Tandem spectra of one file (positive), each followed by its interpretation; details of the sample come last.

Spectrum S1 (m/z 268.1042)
86.097 : 30
136.062 : 1000 <C5H6N5+ loss of C5H8O4>
137.046 : 182 <C5H5N4O+ loss of C5H9NO3>
268.104 : 102 <C10H14N5O4+ precursor>
Call: Likely formula C10H13N5O4 ([M+H]+, ion C10H14N5O4+). Eluted at 44 s.
Chance of each structure for C10H13N5O4 [M+H]+: Adenosine, Nc1ncnc2c1ncn2C1OC(CO)C(O)C1O (0.28); something else (0.72)

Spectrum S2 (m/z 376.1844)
70.065 : 1000 <C4H8N+>
84.045 : 62 <C4H6NO+>
86.097 : 131 <C5H12N+>
102.055 : 86 <C4H8NO2+>
116.071 : 229 <C5H10NO2+>
132.102 : 47 <C6H14NO2+>
136.076 : 220 <C8H10NO+>
181.061 : 55 <C8H9N2O3+ loss of C9H18NNaO2>
199.072 : 36
217.082 : 148 <C8H13N2O5+ loss of C9H14NNa>
233.129 : 692 <C13H17N2O2+ loss of C4H10NNaO3>
245.077 : 98
261.124 : 249 <C14H17N2O3+ loss of C3H10NNaO2>
279.134 : 65 <C14H19N2O4+ loss of C3H8NNaO>
Call: Ion formula C17H27N3NaO5+; adduct and structure open. This ion alone may not settle the call. Eluted at 85 s.

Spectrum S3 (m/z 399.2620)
70.066 : 1000 <C4H8N+>
72.081 : 106 <C4H10N+>
86.097 : 206 <C5H12N+>
116.071 : 53 <C5H10NO2+>
141.102 : 43 <C7H13N2O+>
143.118 : 111 <C7H15N2O+>
169.097 : 40
173.092 : 427 <C7H13N2O3+>
183.150 : 79 <C10H19N2O+>
185.165 : 39
187.108 : 68
199.181 : 53
229.155 : 882 <C11H21N2O3+ loss of C8H14N2O2>
Call: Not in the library, but it fragments like diprotin A (CCC(C)C(N)C(=O)N1CCCC1C(=O)NC(C(=O)O)C(C)CC) offset by +57.0215 = +C2H3NO. That gives C19H34N4O5 ([M+H]+). Treat the relationship as a lead only. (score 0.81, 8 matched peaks). Eluted at 173 s.

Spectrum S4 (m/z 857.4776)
68.076 : 45
70.066 : 1000 <C4H8N+>
72.081 : 235 <C4H10N+>
84.045 : 69 <C4H6NO+>
86.097 : 103 <C5H12N+>
91.888 : 62
120.081 : 174 <C8H10N+>
141.103 : 110 <C7H13N2O+>
159.077 : 55 <C6H11N2O3+>
169.097 : 124 <C8H13N2O2+>
169.134 : 58 <C9H17N2O+>
171.149 : 146 <C9H19N2O+>
199.108 : 332 <C9H15N2O3+>
199.144 : 206 <C10H19N2O2+>
217.134 : 407 <C13H17N2O+>
227.103 : 486 <C10H15N2O4+>
229.119 : 152
230.114 : 128 <C9H16N3O4+>
245.130 : 130
267.843 : 55
344.182 : 469
726.792 : 59
Call: Likely formula C42H64N8O11 ([M+H]+, ion C42H65N8O11+). Eluted at 341 s.
Chance of each structure for C42H64N8O11 [M+H]+: CC(NC(=O)C(NC(=O)C(N)C(C)C)C(C)C)C(=O)N1CCCC1C(=O)NC(Cc1ccccc1)C(=O)N1CCCC1C(=O)NC(CCC(=O)O)C(=O)NC(C(=O)O)C(C)C (in silico) (0.13); something else (0.87)

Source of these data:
Acquired on: Q Exactive
Preparation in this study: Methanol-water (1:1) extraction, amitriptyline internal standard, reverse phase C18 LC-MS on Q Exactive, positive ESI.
Run type: medium control
Setting: anaerobic
Time: 0 h
Extract: methanol-water (1:1)
Treatment: IQ
Medium: diluted BHI
Method: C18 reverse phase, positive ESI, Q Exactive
Study: Bacteroides thetaiotaomicron
Repository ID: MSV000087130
